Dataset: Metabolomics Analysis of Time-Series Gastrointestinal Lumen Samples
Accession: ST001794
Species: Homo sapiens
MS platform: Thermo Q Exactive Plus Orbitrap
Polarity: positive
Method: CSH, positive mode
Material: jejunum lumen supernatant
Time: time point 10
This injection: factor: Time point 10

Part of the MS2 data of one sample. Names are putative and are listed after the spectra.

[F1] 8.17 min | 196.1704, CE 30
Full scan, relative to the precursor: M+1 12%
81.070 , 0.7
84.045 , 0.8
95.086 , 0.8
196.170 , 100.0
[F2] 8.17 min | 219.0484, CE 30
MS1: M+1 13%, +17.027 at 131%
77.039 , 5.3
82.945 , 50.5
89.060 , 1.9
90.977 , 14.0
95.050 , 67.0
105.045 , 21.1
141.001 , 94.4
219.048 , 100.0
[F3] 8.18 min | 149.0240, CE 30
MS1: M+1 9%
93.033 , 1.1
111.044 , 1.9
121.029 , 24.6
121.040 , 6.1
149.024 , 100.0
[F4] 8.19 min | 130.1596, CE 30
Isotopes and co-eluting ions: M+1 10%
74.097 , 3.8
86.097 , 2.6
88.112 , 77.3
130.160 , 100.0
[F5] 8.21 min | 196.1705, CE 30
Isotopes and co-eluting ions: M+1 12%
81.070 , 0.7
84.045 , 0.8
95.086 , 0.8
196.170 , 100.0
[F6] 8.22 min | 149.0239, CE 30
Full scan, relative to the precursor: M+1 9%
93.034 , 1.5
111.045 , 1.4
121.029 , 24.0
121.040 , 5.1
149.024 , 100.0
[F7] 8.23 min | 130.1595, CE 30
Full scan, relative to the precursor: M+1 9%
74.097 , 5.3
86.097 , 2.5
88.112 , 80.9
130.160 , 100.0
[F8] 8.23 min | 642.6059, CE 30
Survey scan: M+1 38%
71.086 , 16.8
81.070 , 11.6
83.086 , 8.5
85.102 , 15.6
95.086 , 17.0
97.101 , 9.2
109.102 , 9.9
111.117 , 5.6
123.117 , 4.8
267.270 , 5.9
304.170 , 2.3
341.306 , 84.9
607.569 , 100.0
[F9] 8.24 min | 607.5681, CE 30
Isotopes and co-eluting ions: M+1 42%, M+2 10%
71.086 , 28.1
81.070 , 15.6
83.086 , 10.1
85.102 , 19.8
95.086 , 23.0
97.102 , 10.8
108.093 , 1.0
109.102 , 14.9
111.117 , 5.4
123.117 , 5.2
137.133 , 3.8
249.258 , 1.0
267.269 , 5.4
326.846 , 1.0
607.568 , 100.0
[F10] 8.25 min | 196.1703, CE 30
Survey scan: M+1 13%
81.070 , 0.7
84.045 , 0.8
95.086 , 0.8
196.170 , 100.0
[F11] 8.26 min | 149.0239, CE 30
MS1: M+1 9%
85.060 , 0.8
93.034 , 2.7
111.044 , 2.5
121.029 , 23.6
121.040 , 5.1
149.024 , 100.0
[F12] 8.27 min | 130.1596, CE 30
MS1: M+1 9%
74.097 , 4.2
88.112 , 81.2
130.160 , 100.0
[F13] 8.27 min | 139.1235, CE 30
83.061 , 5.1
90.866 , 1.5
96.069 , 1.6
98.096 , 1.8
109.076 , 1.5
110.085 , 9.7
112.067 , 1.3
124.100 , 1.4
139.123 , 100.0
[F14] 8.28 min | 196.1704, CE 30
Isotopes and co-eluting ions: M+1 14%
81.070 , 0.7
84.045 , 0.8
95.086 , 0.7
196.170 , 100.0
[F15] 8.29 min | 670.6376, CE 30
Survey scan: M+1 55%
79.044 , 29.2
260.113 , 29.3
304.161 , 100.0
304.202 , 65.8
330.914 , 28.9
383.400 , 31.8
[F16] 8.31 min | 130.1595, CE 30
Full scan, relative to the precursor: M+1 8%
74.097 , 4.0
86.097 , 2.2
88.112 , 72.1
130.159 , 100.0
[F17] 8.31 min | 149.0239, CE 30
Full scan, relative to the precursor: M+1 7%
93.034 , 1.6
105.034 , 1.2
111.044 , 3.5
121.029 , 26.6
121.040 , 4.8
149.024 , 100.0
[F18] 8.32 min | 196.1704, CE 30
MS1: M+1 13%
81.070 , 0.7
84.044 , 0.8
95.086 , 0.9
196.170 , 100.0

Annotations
F1 (196.1704): The ion is C12H22NO+. (p = 1.00).
Assigned peaks: 196.170: C12H22NO+ precursor; 95.086: C7H11+ (C5H11NO lost); 84.045: C4H6NO+ (C8H16 lost); 81.070: C6H9+ (C6H13NO lost)
F2 (219.0484): Best structure, with high confidence: Diphenylsulfone, O=S(=O)(c1ccccc1)c1ccccc1 (C12H10O2S, [M+H]+). (p = 0.91).
Assigned peaks: 219.048: C12H11O2S+ precursor; 141.001: C6H5O2S+ (*S(=O)(=O)c1ccccc1); 95.050: C6H7O+ (C6H4OS lost); 77.039: C6H5+ phenyl
Chance of each structure for C12H10O2S [M+H]+: Diphenylsulfone, O=S(=O)(c1ccccc1)c1ccccc1, p=0.91; none of these, p=0.09
F3 (149.0240): The ion is C8H5O3+. May be an in-source fragment.
Assigned peaks: 149.024: C8H5O3+ precursor; 121.029: C7H5O2+ (CO lost); 93.033: C6H5O+ (C2O2 lost)
F4 (130.1596): The ion is C8H20N+. Class: Organonitrogen compounds.
Assigned peaks: 130.160: C8H20N+ precursor; 88.112: C5H14N+ (C3H6 lost); 74.097: C4H12N+ (C4H8 lost)
F5 (196.1705): The ion is C12H22NO+. (p = 1.00).
Assigned peaks: 196.170: C12H22NO+ precursor; 95.086: C7H11+ (C5H11NO lost); 84.045: C4H6NO+ (C8H16 lost); 81.070: C6H9+ (C6H13NO lost)
F6 (149.0239): The ion is C8H5O3+. May be an in-source fragment. (p = 1.00).
Assigned peaks: 149.024: C8H5O3+ precursor; 121.029: C7H5O2+ (CO lost); 93.034: C6H5O+ (C2O2 lost)
F7 (130.1595): The ion is C8H20N+. (p = 1.00).
Assigned peaks: 130.160: C8H20N+ precursor; 88.112: C5H14N+ (C3H6 lost); 74.097: C4H12N+ (C4H8 lost)
F8 (642.6059): [M+NH4]+ of DG 18:0_18:0, C39H76O5 (rule-based lipid annotation). The spectrum gives chain length, not branching or attachment site.
Assigned peaks: 607.569: C39H75O4+ (H2O + NH3 lost); 341.306: C21H41O3+; 267.270: C18H35O+; 123.117: C9H15+; 111.117: C8H15+; 109.102: C8H13+; 97.101: C7H13+; 95.086: C7H11+; 85.102: C6H13+; 83.086: C6H11+; 81.070: C6H9+; 71.086: C5H11+
F9 (607.5681): The ion is C39H75O4+.
Assigned peaks: 607.568: C39H75O4+ precursor; 267.269: C18H35O+; 137.133: C10H17+; 123.117: C9H15+; 111.117: C8H15+; 109.102: C8H13+; 97.102: C7H13+; 95.086: C7H11+; 85.102: C6H13+; 83.086: C6H11+; 81.070: C6H9+; 71.086: C5H11+
F10 (196.1703): The ion is C12H22NO+.
Assigned peaks: 196.170: C12H22NO+ precursor; 95.086: C7H11+ (C5H11NO lost); 84.045: C4H6NO+ (C8H16 lost); 81.070: C6H9+ (C6H13NO lost)
F11 (149.0239): The ion is C8H5O3+. May be an in-source fragment. (p = 1.00).
Assigned peaks: 149.024: C8H5O3+ precursor; 121.029: C7H5O2+ (CO lost); 93.034: C6H5O+ (C2O2 lost)
F12 (130.1596): The ion is C8H20N+.
Assigned peaks: 130.160: C8H20N+ precursor; 88.112: C5H14N+ (C3H6 lost); 74.097: C4H12N+ (C4H8 lost)
F13 (139.1235): The ion is C8H15N2+. (p = 1.00).
Assigned peaks: 139.123: C8H15N2+ precursor; 109.076: C6H9N2+ (C2H6 lost); 98.096: C6H12N+ (C2H3N lost); 83.061: C4H7N2+ (C4H8 lost)
Chance of each structure: C4mim, CCCCn1cc[n+](C)c1 as [M]+, p=0.20; 5-butan-2-yl-2-methyl-1H-imidazole, CCC(C)c1cnc(C)[nH]1 as [M+H]+, p=0.09; 5-butan-2-yl-1-methylimidazole, CCC(C)c1cncn1C as [M+H]+, p=0.05; none of these, p=0.66
F14 (196.1704): The ion is C12H22NO+.
Assigned peaks: 196.170: C12H22NO+ precursor; 95.086: C7H11+ (C5H11NO lost); 84.045: C4H6NO+ (C8H16 lost); 81.070: C6H9+ (C6H13NO lost)
F15 (670.6376): No annotation.
F16 (130.1595): The ion is C8H20N+. (p = 1.00).
Assigned peaks: 130.159: C8H20N+ precursor; 88.112: C5H14N+ (C3H6 lost); 74.097: C4H12N+ (C4H8 lost)
F17 (149.0239): The ion is C8H5O3+. May be an in-source fragment.
Assigned peaks: 149.024: C8H5O3+ precursor; 121.029: C7H5O2+ (CO lost); 105.034: C7H5O+ (CO2 lost); 93.034: C6H5O+ (C2O2 lost)
F18 (196.1704): The ion is C12H22NO+. (p = 1.00).
Assigned peaks: 196.170: C12H22NO+ precursor; 95.086: C7H11+ (C5H11NO lost); 84.044: C4H6NO+ (C8H16 lost); 81.070: C6H9+ (C6H13NO lost)
